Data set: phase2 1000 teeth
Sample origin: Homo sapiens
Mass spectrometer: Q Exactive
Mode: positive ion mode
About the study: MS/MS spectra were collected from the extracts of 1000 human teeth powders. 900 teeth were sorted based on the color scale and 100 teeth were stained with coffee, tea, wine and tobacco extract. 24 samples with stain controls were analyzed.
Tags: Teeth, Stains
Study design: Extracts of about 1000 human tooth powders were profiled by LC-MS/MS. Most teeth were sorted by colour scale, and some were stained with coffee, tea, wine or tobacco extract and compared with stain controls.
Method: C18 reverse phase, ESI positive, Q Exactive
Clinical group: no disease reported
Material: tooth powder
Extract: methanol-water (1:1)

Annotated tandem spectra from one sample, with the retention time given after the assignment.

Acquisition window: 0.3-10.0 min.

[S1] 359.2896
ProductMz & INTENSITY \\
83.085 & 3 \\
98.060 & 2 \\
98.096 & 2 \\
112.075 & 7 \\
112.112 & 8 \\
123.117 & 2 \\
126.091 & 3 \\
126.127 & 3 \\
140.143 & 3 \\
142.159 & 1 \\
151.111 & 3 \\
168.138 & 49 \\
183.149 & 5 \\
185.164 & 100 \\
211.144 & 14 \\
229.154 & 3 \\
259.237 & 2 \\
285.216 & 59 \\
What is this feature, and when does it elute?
Likely formula C19H38N2O4 ([M+H]+, ion C19H39N2O4+). Estimated probability 0.99. Observed at 5.4 min.
Candidates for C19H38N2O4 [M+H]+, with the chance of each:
butyl N-[9-(butoxycarbonylamino)nonyl]carbamate, CCCCOC(=O)NCCCCCCCCCNC(=O)OCCCC 24%
other 76%
Fragment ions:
112.075: C6H10NO+
112.112: C7H14N+
168.138: C10H18NO+
183.149: C10H19N2O+
185.164: C10H21N2O+
285.216: C15H29N2O3+ loss of C4H10O

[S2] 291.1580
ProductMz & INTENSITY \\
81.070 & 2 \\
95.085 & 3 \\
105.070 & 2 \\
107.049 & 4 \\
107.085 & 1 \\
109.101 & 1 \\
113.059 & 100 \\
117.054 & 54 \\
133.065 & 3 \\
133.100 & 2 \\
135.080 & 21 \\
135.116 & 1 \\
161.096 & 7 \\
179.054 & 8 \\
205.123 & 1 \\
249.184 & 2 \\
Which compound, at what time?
Best ion formula, uncertain: C17H23O4+. Possibly formed in the source. Estimated probability 0.78. Observed at 5.2 min.
Fragment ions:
113.059: C6H9O2+
117.054: C5H9O3+
135.080: C9H11O+
161.096: C11H13O+

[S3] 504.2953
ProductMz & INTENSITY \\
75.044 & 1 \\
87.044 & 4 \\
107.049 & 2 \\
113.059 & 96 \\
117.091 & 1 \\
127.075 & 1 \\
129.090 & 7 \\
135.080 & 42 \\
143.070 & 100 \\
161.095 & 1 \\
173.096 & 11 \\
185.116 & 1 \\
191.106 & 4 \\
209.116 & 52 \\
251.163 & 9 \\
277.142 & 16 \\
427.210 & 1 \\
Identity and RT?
Likely formula C28H38O7 ([M+NH4]+, ion C28H42NO7+). Estimated probability 0.99. Observed at 5.1 min.
Candidates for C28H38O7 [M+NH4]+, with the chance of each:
C=C(C)C(=O)OCC(O)COc1ccc(C(C)(C)c2ccc(OCC(O)COC(C)C)cc2)cc1 (in silico) 20%
other 80%
Fragment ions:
87.044: C4H7O2+
113.059: C6H9O2+
129.090: C7H13O2+
135.080: C9H11O+
143.070: C7H11O3+
173.096: C12H13O+
191.106: C12H15O2+
209.116: C12H17O3+
251.163: C15H23O3+
277.142: C16H21O4+

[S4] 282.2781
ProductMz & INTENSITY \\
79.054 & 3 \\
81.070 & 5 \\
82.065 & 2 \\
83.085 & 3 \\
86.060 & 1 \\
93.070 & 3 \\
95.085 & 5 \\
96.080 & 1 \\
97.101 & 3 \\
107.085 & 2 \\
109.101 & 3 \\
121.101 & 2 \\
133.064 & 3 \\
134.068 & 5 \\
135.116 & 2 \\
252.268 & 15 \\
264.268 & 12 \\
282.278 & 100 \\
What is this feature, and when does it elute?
Ion formula C18H36NO+; adduct and structure open. Estimated probability 1.00. Observed at 4.7 min.
Fragment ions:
79.054: C6H7+
81.070: C6H9+
82.065: C5H8N+
83.085: C6H11+
86.060: C4H8NO+
93.070: C7H9+
95.085: C7H11+
96.080: C6H10N+
97.101: C7H13+
107.085: C8H11+
109.101: C8H13+
121.101: C9H13+
135.116: C10H15+
252.268: C17H34N+ loss of CH2O
264.268: C18H34N+ loss of H2O
282.278: precursor

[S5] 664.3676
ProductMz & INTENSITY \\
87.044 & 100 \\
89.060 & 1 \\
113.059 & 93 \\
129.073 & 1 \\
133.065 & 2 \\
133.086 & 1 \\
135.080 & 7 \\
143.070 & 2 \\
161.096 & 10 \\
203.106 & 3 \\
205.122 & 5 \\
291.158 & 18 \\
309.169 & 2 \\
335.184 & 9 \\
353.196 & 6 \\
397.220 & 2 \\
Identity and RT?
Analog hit: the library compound | C=C(C)C(=O)OCCOCCOCCOc1ccc(C(C)(C)c2ccc(OCCOCCOCCOC(=O)C(=C)C)cc2)cc1 | [M+NH4]+ | delta +18.0106 | +H2O. That gives C35H54NO11+. The link is tentative. Observed at 5.4 min.
Fragment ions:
87.044: C4H7O2+
113.059: C6H9O2+
135.080: C9H11O+
161.096: C11H13O+
205.122: C13H17O2+
291.158: C17H23O4+
309.169: C17H25O5+
335.184: C19H27O5+
353.196: C19H29O6+
397.220: C21H33O7+

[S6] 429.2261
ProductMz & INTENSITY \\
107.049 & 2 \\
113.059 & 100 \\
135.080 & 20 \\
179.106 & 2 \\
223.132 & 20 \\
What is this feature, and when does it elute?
Likely formula C25H32O6 ([M+H]+, ion C25H33O6+). Estimated probability 0.97. Observed at 5.0 min.
Candidates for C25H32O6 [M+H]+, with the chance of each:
C=C(C)C(=O)OCCOc1ccc(C(C)(C)c2ccc(OCCOCCO)cc2)cc1 (in silico) 15%
other 85%
Fragment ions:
113.059: C6H9O2+
135.080: C9H11O+
223.132: C13H19O3+

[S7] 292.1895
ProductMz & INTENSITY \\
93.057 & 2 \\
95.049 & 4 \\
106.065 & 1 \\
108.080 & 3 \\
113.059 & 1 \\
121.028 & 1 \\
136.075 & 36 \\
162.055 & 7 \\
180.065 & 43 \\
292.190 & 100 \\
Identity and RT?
Likely formula C17H25NO3 ([M+H]+, ion C17H26NO3+). Estimated probability 0.97. Observed at 5.4 min.
Candidates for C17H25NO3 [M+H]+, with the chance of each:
octyl 4-acetamidobenzoate, CCCCCCCCOC(=O)c1ccc(NC(C)=O)cc1 (in silico) 14%
CCCCCCCCOC(=O)c1ccc(N(C)C=O)cc1 (in silico) 5%
other 81%
Fragment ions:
95.049: C6H7O+
108.080: C7H10N+
136.075: C8H10NO+
162.055: C9H8NO2+
180.065: C9H10NO3+
292.190: precursor

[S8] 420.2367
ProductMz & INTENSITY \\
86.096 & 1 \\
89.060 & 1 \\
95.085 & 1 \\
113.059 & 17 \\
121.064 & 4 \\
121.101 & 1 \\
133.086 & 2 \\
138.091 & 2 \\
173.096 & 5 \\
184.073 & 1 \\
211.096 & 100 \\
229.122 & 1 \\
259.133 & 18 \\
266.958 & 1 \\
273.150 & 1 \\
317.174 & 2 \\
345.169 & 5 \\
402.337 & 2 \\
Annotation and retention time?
Likely formula C23H30O6 ([M+NH4]+, ion C23H34NO6+). Likely class: Benzene and substituted derivatives. Estimated probability 0.97. Observed at 5.5 min.
Fragment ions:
113.059: C6H9O2+
173.096: C12H13O+
211.096: C11H15O4+
259.133: C16H19O3+
345.169: C20H25O5+ loss of C3H9NO

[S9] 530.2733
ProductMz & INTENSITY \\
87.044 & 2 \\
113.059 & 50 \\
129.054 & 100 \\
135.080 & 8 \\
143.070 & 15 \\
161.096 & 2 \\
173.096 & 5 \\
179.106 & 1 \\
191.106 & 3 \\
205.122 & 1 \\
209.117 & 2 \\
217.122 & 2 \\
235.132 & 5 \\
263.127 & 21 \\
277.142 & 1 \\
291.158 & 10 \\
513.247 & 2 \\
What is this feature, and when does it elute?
Likely formula C29H36O8 ([M+NH4]+, ion C29H40NO8+). Estimated probability 1.00. Observed at 5.6 min.
Fragment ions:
113.059: C6H9O2+
129.054: C6H9O3+
135.080: C9H11O+
143.070: C7H11O3+
173.096: C12H13O+
235.132: C14H19O3+
263.127: C15H19O4+
291.158: C17H23O4+

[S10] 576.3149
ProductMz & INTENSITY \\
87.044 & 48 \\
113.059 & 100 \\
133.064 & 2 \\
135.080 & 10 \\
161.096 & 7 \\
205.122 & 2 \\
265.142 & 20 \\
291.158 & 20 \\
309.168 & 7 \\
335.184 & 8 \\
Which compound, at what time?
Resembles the [M+NH4]+ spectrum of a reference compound (C=C(C)C(=O)OCCOCCOCCOc1ccc(C(C)(C)c2ccc(OCCOCCOCCOC(=O)C(=C)C)cc2)cc1, m/z 646.3586); the precursor differs by -C4H6O. Formula C31H42O9, [M+NH4]+. The link is tentative. Observed at 5.5 min.
Fragment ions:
87.044: C4H7O2+
113.059: C6H9O2+
135.080: C9H11O+
161.096: C11H13O+
205.122: C13H17O2+
265.142: C15H21O4+
291.158: C17H23O4+
309.168: C17H25O5+
335.184: C19H27O5+

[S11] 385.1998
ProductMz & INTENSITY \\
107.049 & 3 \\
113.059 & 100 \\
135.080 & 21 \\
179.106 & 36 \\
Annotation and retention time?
Likely formula C23H28O5 ([M+H]+, ion C23H29O5+). Estimated probability 0.99. Observed at 5.0 min.
Candidates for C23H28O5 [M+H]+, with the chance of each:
C=C(C)C(=O)OCCOc1ccc(C(C)(C)c2ccc(OCCO)cc2)cc1 (in silico) 19%
other 81%
Fragment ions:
113.059: C6H9O2+
135.080: C9H11O+
179.106: C11H15O2+
